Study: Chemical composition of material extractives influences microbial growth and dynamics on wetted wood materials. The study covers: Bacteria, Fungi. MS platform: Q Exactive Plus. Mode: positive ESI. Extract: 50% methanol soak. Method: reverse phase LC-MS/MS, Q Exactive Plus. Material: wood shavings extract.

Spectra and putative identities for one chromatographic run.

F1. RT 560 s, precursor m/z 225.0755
73.0646(87) [C4H9O+] | 95.0488(166) [C6H7O+] | 113.9635(115) | 125.0595(201) [C7H9O2+] | 137.0594(139) [C8H9O2+ (loss of C3H4O3)] | 141.9583(99) |
150.0264(133) | 151.0389(146) [C8H7O3+ (loss of C3H6O2)] | 151.0750(213) [C9H11O2+ (loss of C2H2O3)] | 153.0544(135) [C8H9O3+ (loss of C3H4O2)] | 154.0622(999) [C8H10O3+•] | 155.0702(97) [C8H11O3+ (loss of C3H2O2)] |
164.0702(195) | 165.0546(258) [C9H9O3+ (loss of C2H4O2)] | 167.0696(94) [C9H11O3+ (loss of C2H2O2)] | 168.0414(219) [C8H8O4+•] | 179.0706(111) [C10H11O3+ (loss of CH2O2)] | 207.0648(91) [C11H11O4+ (loss of H2O)]
ID: C11H13O5+; most likely C11H12O5 as [M+H]+. No structure assigned.

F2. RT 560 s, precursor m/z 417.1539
145.0646(46) [C10H9O+] | 167.0700(999) [C9H11O3+] | 173.0595(249) [C11H9O2+] | 181.0492(268) [C9H9O4+] | 205.0858(78) [C12H13O3+] | 233.0803(93) [C13H13O4+] |
235.0959(51) [C13H15O4+]
ID: Ion formula C22H25O8+; adduct and structure open. Likely class: Furanoid lignans.

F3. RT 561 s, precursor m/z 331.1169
91.0541(286) [C7H7+] | 98.9841(145) | 121.0645(178) [C8H9O+] | 137.0595(552) [C8H9O2+] | 149.0234(127) [C8H5O3+] | 149.0592(181) [C9H9O2+] |
151.0390(251) [C8H7O3+] | 165.0701(107) [C13H9+] | 167.0703(195) [C9H11O3+] | 183.0798(171) [C13H11O+] | 211.0752(317) [C14H11O2+] | 225.0908(192) [C15H13O2+] |
238.0620(184) [C15H10O3+•] | 239.0695(165) [C15H11O3+ (loss of C3H8O3)] | 243.1013(155) [C15H15O3+ (loss of C3H4O3)] | 253.0854(196) [C16H13O3+ (loss of C2H6O3)] | 271.0966(255) [C16H15O4+ (loss of C2H4O2)] | 331.1165(999) [precursor]
ID: Ion formula C18H19O6+; adduct and structure open.

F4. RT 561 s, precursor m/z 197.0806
81.0698(230) [C6H9+] | 91.0542(207) [C7H7+] | 95.0855(307) [C7H11+] | 105.0698(190) [C8H9+ (loss of C2H4O4)] | 109.0646(352) [C7H9O+ (loss of C3H4O3)] | 113.9634(569) |
125.0598(216) [C7H9O2+ (loss of C3H4O2)] | 133.0648(177) [C9H9O+ (loss of CH2O2 + H2O)] | 137.0597(999) [C8H9O2+ (loss of C2H4O2)] | 140.0469(106) [C7H8O3+•] | 147.0445(105) [C9H7O2+ (loss of CH6O2)] | 151.0389(907) [C8H7O3+ (loss of C2H6O)] |
151.0755(198) [C9H11O2+ (loss of CH2O2)] | 155.0701(208) [C8H11O3+ (loss of C2H2O)] | 165.0545(232) [C9H9O3+ (loss of CH4O)] | 178.0582(203) | 179.0708(434) [C10H11O3+ (loss of H2O)] | 197.0809(285) [precursor]
ID: Ion formula C10H13O4+; adduct and structure open. May be an in-source fragment.

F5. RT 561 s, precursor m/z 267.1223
98.9841(155) | 105.0329(45) [C7H5O+] | 129.0694(41) [C10H9+] | 131.0850(90) [C10H11+] | 151.0749(46) [C9H11O2+] | 159.0800(231) [C11H11O+] |
161.0957(87) [C11H13O+] | 165.0543(53) [C9H9O3+] | 187.0750(203) [C12H11O2+ (loss of C2H8O3)] | 189.0907(132) [C12H13O2+ (loss of C2H6O3)] | 195.0647(118) [C10H11O4+ (loss of C4H8O)] | 204.0778(81) |
231.1019(116) [C14H15O3+ (loss of 2 H2O)] | 249.1115(999) [C14H17O4+ (loss of H2O)] | 250.1155(95)
ID: C14H19O5+; most likely C14H18O5 as [M+H]+. No structure assigned.

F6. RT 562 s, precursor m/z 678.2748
137.0595(241) [C8H9O2+] | 153.0181(44) [C7H5O4+] | 165.0544(173) [C9H9O3+] | 167.0703(152) [C9H11O3+] | 177.0542(68) [C10H9O3+] | 178.0625(58) |
180.0777(66) | 181.0496(41) [C9H9O4+] | 191.0706(97) [C11H11O3+] | 192.0774(65) | 197.0806(506) [C10H13O4+] | 209.0807(40) [C11H13O4+] |
219.0647(60) [C12H11O4+] | 319.1169(140) [C17H19O6+] | 331.0812(52) [C17H15O7+] | 331.1168(999) [C18H19O6+] | 332.1208(82)
ID: C33H44NO14+; most likely C33H40O14 as [M+NH4]+. No structure assigned.

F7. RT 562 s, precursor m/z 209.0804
55.0181(340) [C3H3O+] | 91.0543(62) [C7H7+ benzyl/tropylium] | 93.0698(110) [C7H9+] | 103.0541(223) [C8H7+] | 107.0491(73) [C7H7O+] | 117.0331(122) [C8H5O+ (loss of C3H8O3)] |
121.0647(342) [C8H9O+ (loss of C3H4O3)] | 131.0490(304) [C9H7O+ (loss of C2H6O3)] | 145.0282(473) [C9H5O2+ (loss of C2H8O2)] | 149.0596(585) [C9H9O2+ (loss of C2H4O2)] | 153.0543(167) [C8H9O3+ (loss of C3H4O)] | 163.0751(110) |
177.0544(999) [C10H9O3+ feruloyl acylium] | 178.0579(77) | 181.0858(169) | 191.0700(676) [C11H11O3+ (loss of H2O)] | 194.0576(73) | 209.0806(532) [precursor]
ID: [M+H]+ of Sinapaldehyde (C11H12O4); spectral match. COc1cc(C=CC=O)cc(OC)c1O. (Benzenoids > Phenols)

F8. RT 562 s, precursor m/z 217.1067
69.0700(111) [C5H9+] | 83.0490(236) [C5H7O+] | 101.0596(84) [C5H9O2+] | 111.0440(479) [C6H7O2+] | 155.0701(999) [C8H11O3+ (loss of C2H6O2)] | 173.0806(829) [C8H13O4+ (loss of C2H4O)] |
199.0755(232) | 199.0963(63) [C10H15O4+ (loss of H2O)] | 217.1070(517) [precursor]
ID: Ion formula C10H17O5+; adduct and structure open.

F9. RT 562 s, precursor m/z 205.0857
57.0700(119) [C4H9+] | 69.0333(50) [C4H5O+] | 81.0335(47) [C5H5O+] | 85.0283(66) [C4H5O2+] | 87.0439(132) [C4H7O2+] | 97.1009(58) |
125.0961(136) | 133.0228(428) | 142.0279(372) | 145.0650(147) [C10H9O+ (loss of C2H4O2)] | 147.0435(51) [C9H7O2+ (loss of C3H6O)] | 149.0232(999) [C8H5O3+ (loss of C4H8)] |
150.0267(60) | 151.0330(126) | 171.1013(245) | 173.0592(60) [C11H9O2+ (loss of CH4O)] | 187.0760(127) [C12H11O2+ (loss of H2O)] | 205.0857(244) [precursor]
ID: Ion formula C12H13O3+; adduct and structure open.
Ranked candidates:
- Monobutyl phthalate, CCCCOC(=O)c1ccccc1C(=O)O as [M+H-H2O]+ 11%
- 4-(3-methylbut-2-enoyl)benzoic acid, CC(C)=CC(=O)c1ccc(C(=O)O)cc1 as [M+H]+ 5%
- something else 84%

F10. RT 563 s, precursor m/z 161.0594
75.0260(160) | 92.0524(111) | 103.0539(83) [C8H7+ (loss of C2H2O2)] | 105.0698(639) [C8H9+ (loss of C2O2)] | 115.0541(176) [C9H7+ (loss of CH2O2)] | 118.0317(190) |
118.0410(83) | 131.0489(78) [C9H7O+ (loss of CH2O)] | 133.0646(999) [C9H9O+ (loss of CO)] | 134.0681(75) | 146.0360(385) [C9H6O2+•] | 147.0422(67) |
161.0595(947) [precursor]
ID: Ion formula C10H9O2+; adduct and structure open. Likely class: Cinnamic acids and derivatives.

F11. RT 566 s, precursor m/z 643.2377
137.0597(52) [C8H9O2+] | 145.0650(66) [C10H9O+] | 149.0597(45) [C9H9O2+] | 167.0701(999) [C9H11O3+] | 173.0594(245) [C11H9O2+] | 177.0540(67) [C10H9O3+] |
181.0493(505) [C9H9O4+] | 191.0698(62) [C11H11O3+] | 205.0857(102) [C12H13O3+] | 233.0811(152) [C13H13O4+] | 235.0961(155) [C13H15O4+] | 331.1167(258) [C18H19O6+] |
357.1315(98) [C20H21O6+] | 385.1281(67) [C21H21O7+] | 387.1434(54) [C21H23O7+]
ID: Ion formula C33H39O13+; adduct and structure open. Likely class: Furanoid lignans.

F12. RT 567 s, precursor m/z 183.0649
77.0385(160) [C6H5+ phenyl] | 95.0490(999) [C6H7O+ (loss of C3H4O3)] | 97.9687(53) | 113.9637(163) | 123.0439(641) [C7H7O2+ (loss of C2H4O2)] | 140.0466(284) [C7H8O3+•] |
141.9584(52) | 155.0701(335) [C8H11O3+ (loss of CO)] | 183.0654(85) [precursor]
ID: C9H10O4, seen as [M+H]+. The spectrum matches Syringaldehyde, COc1cc(C=O)cc(OC)c1O (MSI level 2). Belongs to Benzenoids > Phenols.
